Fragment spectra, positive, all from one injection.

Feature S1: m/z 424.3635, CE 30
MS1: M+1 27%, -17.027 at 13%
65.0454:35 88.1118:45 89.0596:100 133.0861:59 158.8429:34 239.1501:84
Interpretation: Ion formula C22H50NO6+; adduct and structure open. Class: Organooxygen compounds. Confidence 0.98. Retention 21.9 min.

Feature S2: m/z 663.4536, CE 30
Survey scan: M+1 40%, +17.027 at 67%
338.8204:4 383.1468:4 439.2024:24[C26H32O4P+] 495.2659:100[C30H40O4P+] 496.2673:5 551.3286:59[C34H48O4P+] 607.3901:22[C38H56O4P+ loss of C4H8]
Interpretation: [M+H]+ of Tris(2,4-di-tert-butylphenyl)phosphate (C42H63O4P); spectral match. CC(C)(C)c1ccc(OP(=O)(Oc2ccc(C(C)(C)C)cc2C(C)(C)C)Oc2ccc(C(C)(C)C)cc2C(C)(C)C)c(C(C)(C)C)c1. Compound class: Organic acids and derivatives > Organic phosphoric acids and derivatives. Retention 21.9 min.

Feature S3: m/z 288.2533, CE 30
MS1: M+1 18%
65.0877:4 76.0511:4 88.0756:40[C4H10NO+] 106.0861:100[C4H12NO2+] 124.1372:6 227.2009:21[C14H27O2+ loss of C2H7NO] 288.2543:13[precursor]
Interpretation: Lauryl diethanolamide, CCCCCCCCCCCC(=O)N(CCO)CCO or a close isomer (C16H33NO3, [M+H]+). Class: Fatty Acyls. Confidence 0.99. Retention 21.9 min.
Ranked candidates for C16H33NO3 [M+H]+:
Lauryl diethanolamide, CCCCCCCCCCCC(=O)N(CCO)CCO 0.16
not listed 0.84

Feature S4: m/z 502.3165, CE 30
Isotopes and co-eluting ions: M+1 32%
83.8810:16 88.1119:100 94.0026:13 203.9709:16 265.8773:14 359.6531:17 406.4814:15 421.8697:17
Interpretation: No annotation. Retention 21.8 min.

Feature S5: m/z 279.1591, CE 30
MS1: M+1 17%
149.0230:100[C8H5O3+] 167.0340:5[C8H7O4+]
Interpretation: Ion formula C16H23O4+; adduct and structure open. Class: Benzene and substituted derivatives. Confidence 1.00. Retention 21.9 min.
Ranked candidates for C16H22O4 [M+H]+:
Diisobutyl phthalate, CC(C)COC(=O)c1ccccc1C(=O)OCC(C)C 0.26
Octyl hydrogen phthalate, CCCCCCCCOC(=O)c1ccccc1C(=O)O 0.06
Dibutyl phthalate, CCCCOC(=O)c1ccccc1C(=O)OCCCC 0.05
not listed 0.63

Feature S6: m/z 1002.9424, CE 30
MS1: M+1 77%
177.8758:16 282.0761:14 315.2066:14 575.5041:30[C37H67O4+] 589.5226:25 617.5634:24 689.6440:24[C45H85O4+] 703.6607:100[C46H87O4+] 717.6780:40 821.1396:17
Interpretation: Best ion formula, uncertain: C64H124NO6+. Retention 21.9 min.

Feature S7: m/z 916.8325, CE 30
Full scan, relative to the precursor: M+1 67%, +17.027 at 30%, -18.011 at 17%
101.8550:22 109.1007:22[C8H13+] 603.5314:100 617.5524:59 631.5665:57[C41H75O4+] 814.0438:20
Interpretation: [M+NH4]+ of TG 55:3, C58H106O6 (rule-based lipid annotation). Sum composition; the individual chains are not resolved. Retention 21.8 min.

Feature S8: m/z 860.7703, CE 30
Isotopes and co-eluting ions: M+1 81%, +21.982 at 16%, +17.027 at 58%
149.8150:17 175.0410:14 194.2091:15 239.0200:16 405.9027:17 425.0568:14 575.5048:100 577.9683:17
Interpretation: [M+NH4]+ of TG 51:3, C54H98O6 (rule-based lipid annotation). Only the total of carbons and double bonds is known. Retention 21.9 min.

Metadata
Species: Caenorhabditis elegans
MS platform: Thermo Orbitrap ID-X Tribrid
Material: whole worms (day 1 adults)
Method: positive mode lipidomics, C18
Genotype: osm-8(dr170) mutant
Time: day 1 adult
Medium: NGM plates with OP50, 51 mM NaCl
Sample: sample source: C.Elegans tissue
Project: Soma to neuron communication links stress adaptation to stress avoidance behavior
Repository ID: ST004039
